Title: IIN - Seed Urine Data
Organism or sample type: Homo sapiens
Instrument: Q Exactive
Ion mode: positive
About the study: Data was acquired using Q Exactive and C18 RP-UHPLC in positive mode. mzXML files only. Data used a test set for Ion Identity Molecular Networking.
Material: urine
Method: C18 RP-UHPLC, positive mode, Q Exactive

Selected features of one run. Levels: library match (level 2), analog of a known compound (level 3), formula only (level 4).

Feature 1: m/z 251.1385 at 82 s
69.0337 (34)
86.0600 (153) "C4H8NO+"
103.0541 (69) "C8H7+"
107.0490 (35)
120.0807 (793) "C8H10N+"
122.0269 (85)
131.0490 (141) "C9H7O+"
149.0597 (43) "C9H9O2+"
164.0374 (42)
166.0862 (442) "C9H12NO2+ (C4H7NO lost)"
170.0960 (36)
188.1069 (819) "C12H14NO+ (CH5NO2 lost)"
189.1103 (38)
234.1124 (999) "C13H16NO3+ (NH3 lost)"
235.1157 (63)
251.1386 (114) "precursor"
C13H19N2O3+; most likely C13H18N2O3 as [M+H]+. No structure assigned. Class: Carboxylic acids and derivatives. (p = 0.94).
Ranked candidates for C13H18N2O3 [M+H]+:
- 2-(4-aminobutanoylamino)-3-phenylpropanoic acid, NCCCC(=O)NC(Cc1ccccc1)C(=O)O (in silico), p=0.21
- none of these, p=0.79

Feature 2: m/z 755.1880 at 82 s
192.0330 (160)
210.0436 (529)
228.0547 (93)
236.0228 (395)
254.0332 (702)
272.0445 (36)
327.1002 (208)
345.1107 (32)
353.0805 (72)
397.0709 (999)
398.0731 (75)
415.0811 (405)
Unknown.

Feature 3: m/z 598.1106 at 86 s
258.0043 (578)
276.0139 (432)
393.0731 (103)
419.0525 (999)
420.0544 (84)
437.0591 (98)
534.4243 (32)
No annotation.

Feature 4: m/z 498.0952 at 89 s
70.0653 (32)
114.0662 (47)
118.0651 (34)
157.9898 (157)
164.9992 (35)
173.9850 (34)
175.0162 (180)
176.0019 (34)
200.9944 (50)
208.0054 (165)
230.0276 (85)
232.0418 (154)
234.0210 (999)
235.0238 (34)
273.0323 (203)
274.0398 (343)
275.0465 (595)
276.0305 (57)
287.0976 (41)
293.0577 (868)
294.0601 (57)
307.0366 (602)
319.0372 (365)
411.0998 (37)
No annotation.

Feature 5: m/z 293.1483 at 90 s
84.0810 (49) "C5H10N+"
119.0494 (34)
144.0806 (105) "C10H10N+"
147.0440 (999) "C9H7O2+"
147.1126 (83) "C6H15N2O2+"
148.0477 (40)
208.0056 (133)
225.0318 (83)
226.0164 (37)
230.1175 (42) "C14H16NO2+ (CH5NO2 lost)"
293.1478 (80) "precursor"
C15H21N2O4+; most likely C15H20N2O4 as [M+H]+. No structure assigned. (p = 0.95)

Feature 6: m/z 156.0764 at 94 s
58.0655 (39)
67.0545 (38)
70.0653 (67) "C4H8N+ (C2H2N2O2 lost)"
72.9373 (40)
81.0699 (32)
82.0652 (34)
83.0490 (31)
86.0711 (33)
86.0965 (81)
93.0698 (51)
95.0603 (39)
95.0855 (99)
109.0647 (47)
109.1012 (36)
110.0603 (66)
110.0712 (524) "C5H8N3+ (CH2O2 lost)"
110.0964 (38)
111.0438 (55)
111.0551 (51) "C5H7N2O+ (CH3NO lost)"
112.0756 (42)
113.9635 (51)
114.0661 (999) "C4H8N3O+ (C2H2O lost)"
127.0864 (52)
128.1070 (63)
138.0548 (35)
138.0910 (42)
156.0771 (81) "precursor"
C6H10N3O2+; most likely C6H9N3O2 as [M+H]+. No structure assigned. (p = 0.98).
Ranked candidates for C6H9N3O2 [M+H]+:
- histidine, NC(Cc1c[nH]cn1)C(=O)O, p=0.48
- none of these, p=0.52

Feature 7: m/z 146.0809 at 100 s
55.0547 (33) "C4H7+ (C2H5NO3 lost)"
71.0494 (88)
81.0336 (43)
82.0652 (155) "C5H8N+ (CH2O2 + H2O lost)"
83.0492 (34) "C5H7O+ (CH5NO2 lost)"
84.0444 (476)
84.0806 (31)
84.9597 (58)
85.0284 (52)
86.0601 (868) "C4H8NO+ (C2H4O2 lost)"
87.0441 (60) "C4H7O2+ (C2H5NO lost)"
99.0440 (228)
100.0473 (34)
100.0756 (999) "C5H10NO+ (CH2O2 lost)"
100.1120 (53)
101.0712 (37)
102.0551 (33)
104.0703 (37) "C4H10NO2+ (C2H2O lost)"
118.0653 (39)
127.0391 (45)
128.0706 (91) "C6H10NO2+ (H2O lost)"
130.0499 (392) "C5H8NO3+ (CH4 lost)"
146.0811 (719) "precursor"
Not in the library, but it fragments like 3-hydroxybutyroyl 5-aminovaleric acid (CC(O)CC(=O)NCCCCC(=O)O) offset by -58.0419 = -C3H6O. So [M+H]+ of C6H11NO3. The formula is firmer than the structure.

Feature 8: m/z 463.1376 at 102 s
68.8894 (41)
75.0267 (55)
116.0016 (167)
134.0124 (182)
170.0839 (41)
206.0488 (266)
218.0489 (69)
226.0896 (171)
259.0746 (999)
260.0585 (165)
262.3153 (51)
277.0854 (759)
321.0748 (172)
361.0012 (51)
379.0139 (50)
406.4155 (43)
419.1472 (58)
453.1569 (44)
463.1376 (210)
No confident match or formula.

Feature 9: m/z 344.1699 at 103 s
85.0284 (44) "C4H5O2+"
86.0965 (33)
88.0393 (483) "C3H6NO2+"
95.0854 (39) "C7H11+"
98.0601 (51) "C5H8NO+"
116.0706 (61) "C5H10NO2+"
123.0803 (44) "C8H11O+"
144.0655 (941) "C6H10NO3+"
147.0442 (43) "C9H7O2+"
157.0495 (132) "C7H9O4+"
165.0550 (38) "C9H9O3+"
216.1383 (160) "C14H18NO+"
221.1175 (74) "C13H17O3+"
239.1281 (34)
244.1326 (43) "C15H18NO2+"
259.0735 (36)
262.1433 (221) "C15H20NO3+ (CH6O4 lost)"
280.1536 (97) "C15H22NO4+ (CH2O2 + H2O lost)"
298.1641 (458) "C15H24NO5+ (CH2O2 lost)"
299.1679 (43)
326.1596 (63) "C16H24NO6+ (H2O lost)"
344.1703 (999) "precursor"
C16H26NO7+; most likely C16H25NO7 as [M+H]+. No structure assigned. (p = 0.91)

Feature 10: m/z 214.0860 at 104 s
61.0401 (67)
70.0654 (32)
72.0810 (104)
88.0756 (73)
91.0542 (55) "C7H7+"
100.0756 (142)
107.0491 (85) "C7H7O+"
116.9971 (56)
135.0076 (33)
141.1022 (293)
154.0650 (383) "C11H8N+ (C2H4O2 lost)"
154.1223 (54)
155.1178 (251)
168.0807 (999) "C12H10N+ (CH2O2 lost)"
168.1022 (67)
169.0980 (334)
170.0965 (59) "C12H12N+ (CO2 lost)"
170.9434 (66)
172.0753 (55) "C11H10NO+ (C2H2O lost)"
177.0293 (60)
187.1078 (186)
196.0757 (82) "C13H10NO+ (H2O lost)"
197.0923 (32)
214.0866 (274) "precursor"
Composition C13H12NO2+; not identified further. (p = 0.98)

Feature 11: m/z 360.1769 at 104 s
61.0400 (193)
84.0443 (48) "C4H6NO+"
85.0284 (100) "C4H5O2+"
86.0964 (999) "C5H12N+"
107.0486 (31)
121.0647 (105) "C8H9O+"
130.0499 (421) "C5H8NO3+"
141.0183 (34)
149.0598 (182) "C9H9O2+"
153.0545 (39)
158.0965 (114) "C11H12N+"
167.0704 (33)
170.0577 (36)
172.0603 (132) "C7H10NO4+"
185.0813 (187) "C9H13O4+"
234.0212 (147)
257.1486 (97) "C12H21N2O4+"
275.0458 (42)
285.1440 (44) "C13H21N2O5+ (C2H5NO2 lost)"
293.0583 (38)
307.0369 (48)
C15H26N3O7+; most likely C15H25N3O7 as [M+H]+. No structure assigned. (p = 0.93).
Ranked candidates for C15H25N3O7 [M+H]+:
- CC(=O)NC(CCC(=O)NC(CC(C)C)C(=O)NCC(=O)O)C(=O)O (in silico), p=0.12
- none of these, p=0.88

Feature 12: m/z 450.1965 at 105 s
57.0341 (44) "C3H5O+"
69.0338 (401) "C4H5O+"
85.0285 (327) "C4H5O2+"
87.0441 (377) "C4H7O2+"
97.0283 (579) "C5H5O2+"
99.0436 (35)
115.0388 (999) "C5H7O3+"
121.0647 (240) "C8H9O+"
127.0393 (133) "C6H7O3+"
133.0494 (905) "C5H9O4+"
145.0499 (149) "C6H9O4+"
145.0646 (484) "C10H9O+"
150.0762 (148) "C5H12NO4+"
163.0750 (244) "C10H11O2+"
175.0756 (197) "C11H11O2+"
187.0752 (139) "C12H11O2+"
205.0857 (58) "C12H13O3+"
217.0858 (281) "C13H13O3+"
230.1709 (33)
447.3462 (39)
450.2025 (33)
[M+NH4]+ of C19H28O11: osmanthuside H, OCC1(O)COC(OCC2OC(OCCc3ccc(O)cc3)C(O)C(O)C2O)C1O, or an isomer much like it. Class: Phenols. (p = 0.91)

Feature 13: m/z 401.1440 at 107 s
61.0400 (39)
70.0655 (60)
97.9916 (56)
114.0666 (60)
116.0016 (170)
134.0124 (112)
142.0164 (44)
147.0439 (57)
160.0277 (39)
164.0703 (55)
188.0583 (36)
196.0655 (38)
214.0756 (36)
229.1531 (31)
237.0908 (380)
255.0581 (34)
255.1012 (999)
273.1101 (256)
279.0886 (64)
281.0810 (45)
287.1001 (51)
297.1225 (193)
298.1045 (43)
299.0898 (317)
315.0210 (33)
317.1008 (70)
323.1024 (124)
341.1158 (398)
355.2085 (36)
No confident match or formula.

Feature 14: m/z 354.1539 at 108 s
60.0812 (89) "C3H10N+"
69.0702 (59) "C5H9+"
85.0285 (72) "C4H5O2+"
115.0755 (44) "C6H11O2+"
116.0704 (69) "C5H10NO2+"
143.0813 (49)
144.1019 (56) "C7H14NO2+"
151.0389 (999) "C8H7O3+"
161.0918 (44)
166.0860 (47) "C9H12NO2+"
175.0786 (121)
179.0334 (102) "C9H7O4+"
189.0868 (41)
201.1017 (39)
336.1481 (45)
354.1538 (470) "precursor"
Composition C17H24NO7+; not identified further. (p = 0.98)

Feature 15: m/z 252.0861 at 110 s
74.0238 (158) "C2H4NO2+"
88.0393 (607) "C3H6NO2+"
91.0541 (999) "C7H7+ benzyl/tropylium"
116.0341 (252) "C4H6NO3+"
134.0446 (979) "C4H8NO4+ from *NC(CC(=O)O)C(=O)O"
136.0757 (33) "C8H10NO+ from *NC(=O)Cc1ccccc1"
177.0546 (51)
234.0761 (56) "C12H12NO4+ (H2O lost)"
C12H13NO5, seen as [M+H]+. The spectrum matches Phenylacetylaspartic acid, O=C(O)CC(NC(=O)Cc1ccccc1)C(=O)O (MSI level 2).

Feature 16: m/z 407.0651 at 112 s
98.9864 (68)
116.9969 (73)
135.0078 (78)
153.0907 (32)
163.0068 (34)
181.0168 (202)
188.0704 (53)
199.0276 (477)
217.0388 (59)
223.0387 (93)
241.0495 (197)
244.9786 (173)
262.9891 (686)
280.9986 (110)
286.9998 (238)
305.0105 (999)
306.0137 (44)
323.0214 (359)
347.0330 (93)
No annotation.

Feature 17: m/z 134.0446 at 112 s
61.0401 (36)
69.0337 (129)
73.0109 (52)
73.0288 (41) "C3H5O2+ (CH3NO2 lost)"
74.0239 (999) "C2H4NO2+ (C2H4O2 lost)"
74.0603 (62)
79.0544 (43)
87.0997 (68)
88.0393 (711) "C3H6NO2+ (CH2O2 lost)"
97.0283 (122)
105.0335 (54)
105.0698 (59)
106.0651 (130)
116.0344 (97) "C4H6NO3+ (H2O lost)"
116.0704 (41)
[M+H]+ of C4H7NO4: Aspartic acid, NC(CC(=O)O)C(=O)O. Class: Carboxylic acids and derivatives. (p = 0.92).
Ranked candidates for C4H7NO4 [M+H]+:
- Aspartic acid, NC(CC(=O)O)C(=O)O, p=0.92
- none of these, p=0.08

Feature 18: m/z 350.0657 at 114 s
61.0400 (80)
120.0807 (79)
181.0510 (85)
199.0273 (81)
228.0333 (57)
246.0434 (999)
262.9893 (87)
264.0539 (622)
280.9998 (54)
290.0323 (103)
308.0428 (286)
Not annotated.
